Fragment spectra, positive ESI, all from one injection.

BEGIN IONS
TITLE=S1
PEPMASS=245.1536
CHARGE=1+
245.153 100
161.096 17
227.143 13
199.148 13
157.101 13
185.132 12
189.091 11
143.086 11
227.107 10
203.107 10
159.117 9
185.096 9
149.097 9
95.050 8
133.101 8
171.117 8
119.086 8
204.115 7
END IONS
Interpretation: Composition C16H21O2+; not identified further. (p = 1.00). It comes off at 552 s.
Peak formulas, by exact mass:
95.050 = C6H7O+
119.086 = C9H11+
143.086 = C11H11+
149.097 = C10H13O+ loss of C6H8O
157.101 = C12H13+ loss of C4H8O2
159.117 = C12H15+ loss of C4H6O2
161.096 = C11H13O+ loss of C5H8O
171.117 = C13H15+ loss of C3H6O2
185.096 = C13H13O+ loss of C3H8O
189.091 = C12H13O2+ loss of C4H8
199.148 = C15H19+ loss of CH2O2
203.107 = C13H15O2+ loss of C3H6
204.115 = C13H16O2+•
227.143 = C16H19O+ loss of H2O
245.153 = precursor

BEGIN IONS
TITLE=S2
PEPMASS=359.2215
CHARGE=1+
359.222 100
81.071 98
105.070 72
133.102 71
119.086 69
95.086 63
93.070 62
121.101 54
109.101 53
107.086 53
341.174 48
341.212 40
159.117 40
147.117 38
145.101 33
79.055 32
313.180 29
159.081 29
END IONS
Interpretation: Composition C22H31O4+; not identified further. (p = 1.00). It comes off at 536 s.
Peak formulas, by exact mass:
79.055 = C6H7+
81.071 = C6H9+
93.070 = C7H9+
95.086 = C7H11+
105.070 = C8H9+
107.086 = C8H11+
109.101 = C8H13+
119.086 = C9H11+
147.117 = C11H15+
159.081 = C11H11O+
159.117 = C12H15+
341.212 = C22H29O3+ loss of H2O
359.222 = precursor

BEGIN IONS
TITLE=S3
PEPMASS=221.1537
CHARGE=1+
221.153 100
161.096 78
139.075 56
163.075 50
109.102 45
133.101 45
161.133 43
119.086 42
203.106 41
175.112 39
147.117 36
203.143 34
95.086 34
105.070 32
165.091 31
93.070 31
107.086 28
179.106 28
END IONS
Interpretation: Composition C14H21O2+; not identified further. (p = 1.00). It comes off at 546 s.
Peak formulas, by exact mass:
93.070 = C7H9+
95.086 = C7H11+
105.070 = C8H9+
107.086 = C8H11+
109.102 = C8H13+
119.086 = C9H11+
139.075 = C8H11O2+ loss of C6H10
147.117 = C11H15+ loss of C3H6O2
161.096 = C11H13O+ loss of C3H8O
161.133 = C12H17+ loss of C2H4O2
163.075 = C10H11O2+ loss of C4H10
165.091 = C10H13O2+ loss of C4H8
175.112 = C12H15O+ loss of C2H6O
203.143 = C14H19O+ loss of H2O
221.153 = precursor

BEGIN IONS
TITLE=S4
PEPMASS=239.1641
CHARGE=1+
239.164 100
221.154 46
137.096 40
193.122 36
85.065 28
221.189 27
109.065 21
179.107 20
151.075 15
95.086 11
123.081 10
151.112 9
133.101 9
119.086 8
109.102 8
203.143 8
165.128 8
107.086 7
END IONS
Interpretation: C14H23O3+; most likely C14H22O3 as [M+H]+. No structure assigned. (p = 0.97). It comes off at 542 s.
Peak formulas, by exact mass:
85.065 = C5H9O+
95.086 = C7H11+
107.086 = C8H11+
109.065 = C7H9O+
109.102 = C8H13+
119.086 = C9H11+
123.081 = C8H11O+
137.096 = C9H13O+
151.075 = C9H11O2+ loss of C5H12O
151.112 = C10H15O+ loss of C4H8O2
165.128 = C11H17O+ loss of C3H6O2
179.107 = C11H15O2+ loss of C3H8O
193.122 = C12H17O2+ loss of C2H6O
221.154 = C14H21O2+ loss of H2O
239.164 = precursor

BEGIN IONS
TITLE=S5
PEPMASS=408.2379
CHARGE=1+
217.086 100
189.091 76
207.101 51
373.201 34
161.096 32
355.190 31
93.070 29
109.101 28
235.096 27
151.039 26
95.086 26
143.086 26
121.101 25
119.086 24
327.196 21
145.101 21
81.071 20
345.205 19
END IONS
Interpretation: C22H34NO6+; most likely C22H30O6 as [M+NH4]+. No structure assigned. (p = 0.98). It comes off at 538 s.
Peak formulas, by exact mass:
81.071 = C6H9+
93.070 = C7H9+
95.086 = C7H11+
109.101 = C8H13+
119.086 = C9H11+
143.086 = C11H11+
151.039 = C8H7O3+
161.096 = C11H13O+
189.091 = C12H13O2+
217.086 = C13H13O3+

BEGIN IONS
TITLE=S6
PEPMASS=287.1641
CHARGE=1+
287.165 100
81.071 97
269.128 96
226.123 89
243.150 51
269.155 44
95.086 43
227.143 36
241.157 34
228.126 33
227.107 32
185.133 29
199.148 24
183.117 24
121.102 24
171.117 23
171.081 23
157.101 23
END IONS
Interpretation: Composition C18H23O3+; not identified further. (p = 1.00). It comes off at 539 s.
Peak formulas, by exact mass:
81.071 = C6H9+
95.086 = C7H11+
157.101 = C12H13+
171.081 = C12H11O+
171.117 = C13H15+
183.117 = C14H15+
185.133 = C14H17+
199.148 = C15H19+ loss of C3H4O3
227.107 = C15H15O2+ loss of C3H8O
269.155 = C18H21O2+ loss of H2O
287.165 = precursor

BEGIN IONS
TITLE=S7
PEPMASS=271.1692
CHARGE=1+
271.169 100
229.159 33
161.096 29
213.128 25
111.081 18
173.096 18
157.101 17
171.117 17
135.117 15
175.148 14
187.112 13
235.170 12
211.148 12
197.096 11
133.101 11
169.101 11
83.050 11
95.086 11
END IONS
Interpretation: Composition C18H23O2+; not identified further. (p = 1.00). It comes off at 551 s.
Peak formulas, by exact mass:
83.050 = C5H7O+
95.086 = C7H11+
111.081 = C7H11O+
135.117 = C10H15+
157.101 = C12H13+
161.096 = C11H13O+
169.101 = C13H13+
171.117 = C13H15+
173.096 = C12H13O+ loss of C6H10O
175.148 = C13H19+ loss of C5H4O2
187.112 = C13H15O+ loss of C5H8O
197.096 = C14H13O+ loss of C4H10O
211.148 = C16H19+ loss of C2H4O2
213.128 = C15H17O+ loss of C3H6O
229.159 = C16H21O+ loss of C2H2O
271.169 = precursor

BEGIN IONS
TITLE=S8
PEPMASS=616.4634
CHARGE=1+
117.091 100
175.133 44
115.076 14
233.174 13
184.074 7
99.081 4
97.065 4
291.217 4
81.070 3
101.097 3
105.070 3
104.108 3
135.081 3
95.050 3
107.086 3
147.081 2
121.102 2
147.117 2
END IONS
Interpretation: [M+NH4]+ of C30H62O11: PPG (10), CC(O)COC(C)COC(C)COC(C)COC(C)COC(C)COC(C)COC(C)COC(C)COC(C)CO, or an isomer much like it. Class: Organooxygen compounds. (p = 0.92). It comes off at 546 s.
Structure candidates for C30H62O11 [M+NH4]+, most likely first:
0.46 PPG (10), CC(O)COC(C)COC(C)COC(C)COC(C)COC(C)COC(C)COC(C)COC(C)COC(C)CO
0.10 CC(O)COC(C)COC(C)COC(C)COC(C)COCC(C)OCC(C)OCC(C)OCC(C)OCC(C)O
0.44 other
Peak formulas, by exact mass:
99.081 = C6H11O+
115.076 = C6H11O2+
117.091 = C6H13O2+
175.133 = C9H19O3+

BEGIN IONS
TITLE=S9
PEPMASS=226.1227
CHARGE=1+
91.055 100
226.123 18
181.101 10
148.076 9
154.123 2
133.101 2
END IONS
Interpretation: Composition C15H16NO+; not identified further. (p = 1.00). It comes off at 541 s.
Peak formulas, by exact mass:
91.055 = C7H7+
148.076 = C9H10NO+ loss of C6H6
181.101 = C14H13+ loss of CH3NO
226.123 = precursor

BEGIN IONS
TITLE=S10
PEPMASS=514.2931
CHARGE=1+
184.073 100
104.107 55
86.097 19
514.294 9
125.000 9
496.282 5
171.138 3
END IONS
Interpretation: Level 3: LPC 18:5 | C26H44NO7P | [M+H]+. Double-bond position and branching are not determined. It comes off at 555 s.
Peak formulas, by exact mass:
86.097 = C5H12N+
104.107 = C5H14NO+
125.000 = C2H6O4P+
184.073 = C5H15NO4P+
514.294 = precursor

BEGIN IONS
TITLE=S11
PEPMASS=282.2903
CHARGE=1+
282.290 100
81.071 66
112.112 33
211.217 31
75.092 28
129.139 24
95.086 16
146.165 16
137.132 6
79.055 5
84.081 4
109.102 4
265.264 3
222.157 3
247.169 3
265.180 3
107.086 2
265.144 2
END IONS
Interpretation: C17H36N3+; most likely C17H35N3 as [M+H]+. No structure assigned. (p = 0.98). It comes off at 543 s.
Structure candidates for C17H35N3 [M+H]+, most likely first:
0.08 CC(C)=CCCC(C)=CCNCCCNCCCCN (in silico)
0.06 CC(C)=CCCC(C)=CCNCCCCNCCCN (in silico)
0.86 other
Peak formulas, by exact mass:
75.092 = C3H11N2+
79.055 = C6H7+
81.071 = C6H9+
84.081 = C5H10N+
95.086 = C7H11+
109.102 = C8H13+
112.112 = C7H14N+
129.139 = C7H17N2+
137.132 = C10H17+
146.165 = C7H20N3+
211.217 = C13H27N2+ loss of C4H9N
282.290 = precursor

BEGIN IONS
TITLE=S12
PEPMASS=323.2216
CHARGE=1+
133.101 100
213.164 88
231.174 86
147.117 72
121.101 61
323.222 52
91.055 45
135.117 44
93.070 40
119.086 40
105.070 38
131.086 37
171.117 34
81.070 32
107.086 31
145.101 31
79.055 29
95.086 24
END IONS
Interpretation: Composition C19H31O4+; not identified further. (p = 1.00). It comes off at 550 s.
Peak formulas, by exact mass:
79.055 = C6H7+
81.070 = C6H9+
91.055 = C7H7+
93.070 = C7H9+
95.086 = C7H11+
105.070 = C8H9+
107.086 = C8H11+
119.086 = C9H11+
131.086 = C10H11+
135.117 = C10H15+
147.117 = C11H15+
171.117 = C13H15+
213.164 = C16H21+
231.174 = C16H23O+ loss of C3H8O3
323.222 = precursor

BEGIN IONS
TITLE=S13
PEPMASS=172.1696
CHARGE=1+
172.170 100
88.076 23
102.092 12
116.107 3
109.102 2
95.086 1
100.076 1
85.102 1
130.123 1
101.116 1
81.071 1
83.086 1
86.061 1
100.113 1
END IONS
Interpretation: C10H22NO+; most likely C10H21NO as [M+H]+. No structure assigned. (p = 1.00). It comes off at 542 s.
Structure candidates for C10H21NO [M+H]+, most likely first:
0.20 Decanamide, CCCCCCCCCC(N)=O
0.80 other
Peak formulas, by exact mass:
85.102 = C6H13+ loss of C4H9NO
88.076 = C4H10NO+ loss of C6H12
95.086 = C7H11+ loss of C3H11NO
100.076 = C5H10NO+ loss of C5H12
102.092 = C5H12NO+ loss of C5H10
109.102 = C8H13+ loss of C2H9NO
116.107 = C6H14NO+ loss of C4H8
172.170 = precursor

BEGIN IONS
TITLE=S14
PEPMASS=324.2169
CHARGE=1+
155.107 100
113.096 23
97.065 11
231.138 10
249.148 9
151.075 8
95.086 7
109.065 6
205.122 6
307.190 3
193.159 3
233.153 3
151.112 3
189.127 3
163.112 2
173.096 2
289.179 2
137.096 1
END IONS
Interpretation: C18H30NO4+; most likely C18H26O4 as [M+NH4]+. No structure assigned. (p = 0.97). It comes off at 552 s.
Peak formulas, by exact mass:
95.086 = C7H11+
97.065 = C6H9O+
109.065 = C7H9O+
113.096 = C7H13O+
151.075 = C9H11O2+
155.107 = C9H15O2+
205.122 = C13H17O2+
231.138 = C15H19O2+ loss of C3H11NO2

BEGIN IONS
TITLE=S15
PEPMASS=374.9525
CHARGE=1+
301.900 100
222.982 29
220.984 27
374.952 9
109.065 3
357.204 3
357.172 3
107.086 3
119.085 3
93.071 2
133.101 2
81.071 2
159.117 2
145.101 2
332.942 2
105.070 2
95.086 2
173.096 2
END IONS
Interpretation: Unknown. It comes off at 537 s.

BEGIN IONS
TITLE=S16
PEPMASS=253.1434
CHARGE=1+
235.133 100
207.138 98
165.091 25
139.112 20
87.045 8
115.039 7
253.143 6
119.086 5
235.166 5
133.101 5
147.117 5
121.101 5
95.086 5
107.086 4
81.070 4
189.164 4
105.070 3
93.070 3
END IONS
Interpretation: C14H21O4+; most likely C14H20O4 as [M+H]+. No structure assigned. (p = 0.96). It comes off at 548 s.
Peak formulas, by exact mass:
87.045 = C4H7O2+
95.086 = C7H11+
107.086 = C8H11+
115.039 = C5H7O3+
119.086 = C9H11+
139.112 = C9H15O+
147.117 = C11H15+
165.091 = C10H13O2+ loss of C4H8O2
207.138 = C13H19O2+ loss of CH2O2
235.133 = C14H19O3+ loss of H2O
253.143 = precursor

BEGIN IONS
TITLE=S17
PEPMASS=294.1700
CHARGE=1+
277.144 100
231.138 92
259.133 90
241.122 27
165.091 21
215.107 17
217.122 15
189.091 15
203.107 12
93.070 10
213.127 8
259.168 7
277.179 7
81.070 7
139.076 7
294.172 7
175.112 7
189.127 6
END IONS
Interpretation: C16H24NO4+; most likely C16H20O4 as [M+NH4]+. No structure assigned. (p = 0.98). It comes off at 544 s.
Structure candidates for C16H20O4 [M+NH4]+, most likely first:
0.24 CC1=C(C)C(=O)C(CCC2(C)CCC(=O)O2)=C(C)C1=O
0.16 CC(=CCC1=C(C)C(=O)C(C)=C(C)C1=O)CCC(=O)O
0.60 other
Peak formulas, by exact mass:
81.070 = C6H9+
93.070 = C7H9+
139.076 = C8H11O2+
165.091 = C10H13O2+
175.112 = C12H15O+
189.091 = C12H13O2+
189.127 = C13H17O+
203.107 = C13H15O2+ loss of C3H9NO2
213.127 = C15H17O+ loss of CH7NO3
215.107 = C14H15O2+ loss of C2H9NO2
217.122 = C14H17O2+ loss of C2H7NO2
231.138 = C15H19O2+ loss of CH5NO2
241.122 = C16H17O2+ loss of 2 H2O + NH3
259.133 = C16H19O3+ loss of H2O + NH3
277.144 = C16H21O4+ loss of NH3
294.172 = precursor

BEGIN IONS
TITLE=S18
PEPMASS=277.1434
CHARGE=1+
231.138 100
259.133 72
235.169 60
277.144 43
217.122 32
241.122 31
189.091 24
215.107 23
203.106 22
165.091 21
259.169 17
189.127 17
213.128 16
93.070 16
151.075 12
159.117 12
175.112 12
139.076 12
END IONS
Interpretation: Composition C16H21O4+; not identified further. (p = 1.00). It comes off at 543 s.
Peak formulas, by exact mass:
93.070 = C7H9+
139.076 = C8H11O2+
151.075 = C9H11O2+
159.117 = C12H15+
165.091 = C10H13O2+
175.112 = C12H15O+
189.091 = C12H13O2+ loss of C4H8O2
189.127 = C13H17O+ loss of C3H4O3
203.106 = C13H15O2+ loss of C3H6O2
213.128 = C15H17O+ loss of CH2O2 + H2O
215.107 = C14H15O2+ loss of C2H6O2
217.122 = C14H17O2+ loss of C2H4O2
231.138 = C15H19O2+ loss of CH2O2
241.122 = C16H17O2+ loss of 2 H2O
259.133 = C16H19O3+ loss of H2O
277.144 = precursor

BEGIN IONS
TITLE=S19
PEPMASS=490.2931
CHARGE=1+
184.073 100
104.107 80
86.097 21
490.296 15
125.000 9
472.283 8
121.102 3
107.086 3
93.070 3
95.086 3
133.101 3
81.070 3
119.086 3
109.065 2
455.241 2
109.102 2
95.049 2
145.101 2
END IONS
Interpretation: lysophosphatidylcholine; LPC 16:3; C24H44NO7P; [M+H]+. It comes off at 553 s.
Peak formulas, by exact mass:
86.097 = C5H12N+
104.107 = C5H14NO+
125.000 = C2H6O4P+
184.073 = C5H15NO4P+
472.283 = C24H43NO6P+ loss of H2O
490.296 = precursor

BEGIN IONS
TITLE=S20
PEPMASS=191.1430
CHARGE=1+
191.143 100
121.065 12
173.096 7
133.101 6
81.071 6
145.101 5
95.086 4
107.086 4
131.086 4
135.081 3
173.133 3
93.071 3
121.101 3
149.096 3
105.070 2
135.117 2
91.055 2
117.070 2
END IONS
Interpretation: Composition C13H19O+; not identified further. (p = 1.00). It comes off at 554 s.
Peak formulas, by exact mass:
81.071 = C6H9+
91.055 = C7H7+
93.071 = C7H9+ loss of C6H10O
95.086 = C7H11+ loss of C6H8O
105.070 = C8H9+ loss of C5H10O
107.086 = C8H11+ loss of C5H8O
117.070 = C9H9+ loss of C4H10O
121.065 = C8H9O+ loss of C5H10
131.086 = C10H11+ loss of C3H8O
135.081 = C9H11O+ loss of C4H8
135.117 = C10H15+ loss of C3H4O
149.096 = C10H13O+ loss of C3H6
173.133 = C13H17+ loss of H2O
191.143 = precursor

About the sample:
Source given for the study: environmental samples
Instrument: Q Exactive
Preparation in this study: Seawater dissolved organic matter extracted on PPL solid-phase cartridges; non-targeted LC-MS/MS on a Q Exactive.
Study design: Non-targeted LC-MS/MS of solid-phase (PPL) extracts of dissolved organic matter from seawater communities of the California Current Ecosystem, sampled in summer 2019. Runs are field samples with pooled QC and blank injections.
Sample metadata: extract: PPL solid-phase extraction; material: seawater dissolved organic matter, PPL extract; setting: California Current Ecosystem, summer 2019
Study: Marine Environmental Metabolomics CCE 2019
